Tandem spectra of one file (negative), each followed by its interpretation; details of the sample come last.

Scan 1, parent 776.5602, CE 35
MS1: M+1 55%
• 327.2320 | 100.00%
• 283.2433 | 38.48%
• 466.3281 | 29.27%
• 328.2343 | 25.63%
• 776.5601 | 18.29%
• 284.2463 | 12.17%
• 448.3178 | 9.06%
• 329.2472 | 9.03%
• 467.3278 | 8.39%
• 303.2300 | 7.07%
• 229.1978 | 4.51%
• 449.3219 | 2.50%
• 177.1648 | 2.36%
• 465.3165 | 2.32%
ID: PE O-40:6, C45H80NO7P, [M-H]- (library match). RT = 390 s.
Assigned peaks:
- 776.5601 = C45H79NO7P- (precursor)
- 467.3278 = C27H48O4P-
- 466.3281 = C23H49NO6P-
- 448.3178 = C23H47NO5P-
- 329.2472 = C22H33O2-
- 327.2320 = C22H31O2-
- 283.2433 = C21H31-
- 177.1648 = C13H21-

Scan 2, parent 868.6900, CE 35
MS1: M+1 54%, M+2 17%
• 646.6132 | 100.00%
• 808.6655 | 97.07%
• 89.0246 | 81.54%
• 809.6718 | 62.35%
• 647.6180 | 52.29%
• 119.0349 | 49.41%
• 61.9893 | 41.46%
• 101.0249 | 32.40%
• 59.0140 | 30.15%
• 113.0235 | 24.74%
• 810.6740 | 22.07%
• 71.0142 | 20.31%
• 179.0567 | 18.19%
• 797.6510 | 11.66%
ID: The ion is C50H94NO10-. RT = 425 s.
Assigned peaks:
- 809.6718 = C48H91NO8-•
- 808.6655 = C48H90NO8- (loss of C2H4O2)
- 797.6510 = C47H89O9- (loss of C3H5NO)
- 646.6132 = C42H80NO3-
- 179.0567 = C6H11O6-
- 119.0349 = C4H7O4-
- 113.0235 = C5H5O3-
- 101.0249 = C4H5O3-
- 89.0246 = C3H5O3-
- 71.0142 = C3H3O2-
- 59.0140 = C2H3O2-

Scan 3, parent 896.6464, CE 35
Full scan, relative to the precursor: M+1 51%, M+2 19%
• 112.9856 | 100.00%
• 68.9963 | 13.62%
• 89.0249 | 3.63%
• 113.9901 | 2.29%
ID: Lipid HexCer 40:1;O2 (C46H89NO8, [M+CF3COO]-); chains and positions are not fixed. Another ion of the same compound would help confirm this. RT = 420 s.
Assigned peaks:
- 112.9856 = C2F3O2-
- 68.9963 = CF3-

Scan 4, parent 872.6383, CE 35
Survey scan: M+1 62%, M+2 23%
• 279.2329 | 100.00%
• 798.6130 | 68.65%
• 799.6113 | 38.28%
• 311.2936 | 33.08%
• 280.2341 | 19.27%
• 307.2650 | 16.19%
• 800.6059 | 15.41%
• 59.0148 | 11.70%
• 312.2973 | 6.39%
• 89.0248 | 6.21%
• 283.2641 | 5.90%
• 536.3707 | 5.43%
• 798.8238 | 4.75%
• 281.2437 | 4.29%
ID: [M+CH3COO]- of C46H88NO8P. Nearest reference: PC 18:2_20:0; the fit is partial. RT = 394 s.
Assigned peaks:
- 307.2650 = C20H35O2-
- 283.2641 = C18H35O2-
- 279.2329 = C18H31O2-

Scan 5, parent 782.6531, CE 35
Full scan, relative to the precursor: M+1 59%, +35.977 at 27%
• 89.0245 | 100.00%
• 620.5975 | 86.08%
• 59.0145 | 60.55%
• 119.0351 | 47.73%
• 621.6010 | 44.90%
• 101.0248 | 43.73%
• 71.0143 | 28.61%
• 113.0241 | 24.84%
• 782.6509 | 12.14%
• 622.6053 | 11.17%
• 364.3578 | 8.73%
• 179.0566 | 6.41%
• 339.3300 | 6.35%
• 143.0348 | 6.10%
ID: Lipid HexCer 40:1;O2 (C46H89NO8, [M-H]-); chains and positions are not fixed. RT = 418 s.
Assigned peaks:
- 782.6509 = C46H88NO8- (precursor)
- 620.5975 = C40H78NO3-
- 364.3578 = C24H46NO-
- 179.0566 = C6H11O6-
- 143.0348 = C6H7O4-
- 119.0351 = C4H7O4-
- 113.0241 = C5H5O3-
- 101.0248 = C4H5O3-
- 89.0245 = C3H5O3-
- 71.0143 = C3H3O2-
- 59.0145 = C2H3O2-

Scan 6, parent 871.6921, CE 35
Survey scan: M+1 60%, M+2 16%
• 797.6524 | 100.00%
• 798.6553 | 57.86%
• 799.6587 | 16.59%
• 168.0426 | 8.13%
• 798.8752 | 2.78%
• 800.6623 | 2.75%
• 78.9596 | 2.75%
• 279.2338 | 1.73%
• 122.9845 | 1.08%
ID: Lipid SM 42:2;O2 (C47H93N2O6P, [M+CH3COO]-); chains and positions are not fixed. RT = 400 s.
Assigned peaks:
- 797.6524 = C46H90N2O6P- (loss of C3H6O2)
- 168.0426 = C4H11NO4P-

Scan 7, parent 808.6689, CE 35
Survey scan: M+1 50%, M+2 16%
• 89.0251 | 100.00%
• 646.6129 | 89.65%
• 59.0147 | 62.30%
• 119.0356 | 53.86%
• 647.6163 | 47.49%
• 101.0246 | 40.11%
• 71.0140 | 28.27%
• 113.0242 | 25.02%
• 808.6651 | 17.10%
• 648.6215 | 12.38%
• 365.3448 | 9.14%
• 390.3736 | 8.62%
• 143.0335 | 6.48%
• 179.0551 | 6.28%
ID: Likely formula C48H91NO8 ([M-H]-, ion C48H90NO8-). RT = 423 s.
Assigned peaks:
- 808.6651 = C48H90NO8- (precursor)
- 647.6163 = C46H79O-
- 646.6129 = C42H80NO3-
- 390.3736 = C26H48NO-
- 179.0551 = C6H11O6-
- 119.0356 = C4H7O4-
- 113.0242 = C5H5O3-
- 101.0246 = C4H5O3-
- 89.0251 = C3H5O3-
- 71.0140 = C3H3O2-
- 59.0147 = C2H3O2-

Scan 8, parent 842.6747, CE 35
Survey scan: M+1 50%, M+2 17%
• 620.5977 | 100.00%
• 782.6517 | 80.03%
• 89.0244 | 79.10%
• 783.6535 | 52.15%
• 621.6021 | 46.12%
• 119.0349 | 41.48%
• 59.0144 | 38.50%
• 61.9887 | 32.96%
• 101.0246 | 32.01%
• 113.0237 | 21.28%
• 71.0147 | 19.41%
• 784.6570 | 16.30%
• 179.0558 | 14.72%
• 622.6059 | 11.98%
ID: The ion is C48H92NO10-. Class: Sphingolipids. RT = 417 s.
Assigned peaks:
- 782.6517 = C46H88NO8- (loss of C2H4O2)
- 620.5977 = C40H78NO3-
- 179.0558 = C6H11O6-
- 119.0349 = C4H7O4-
- 113.0237 = C5H5O3-
- 101.0246 = C4H5O3-
- 89.0244 = C3H5O3-
- 71.0147 = C3H3O2-
- 59.0144 = C2H3O2-

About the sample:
MS platform: Agilent 6530 QTOF
Run type: pooled QC
Method: lipidomics, negative mode, reversed phase C18, Agilent 6530 QTOF
Run details: sample source: Serum; chromatography: Reversed phase; Agilent ZORBAX Eclipse Plus C18 (50 x 2.1mm,1.8um); material: Blood (serum)
Dataset: A multi-omic census reveals obesity-associated microRNA miR-let-7 as novel instigator of adipose mitochondrial dysfunction and of intergenerational metabolic decline.
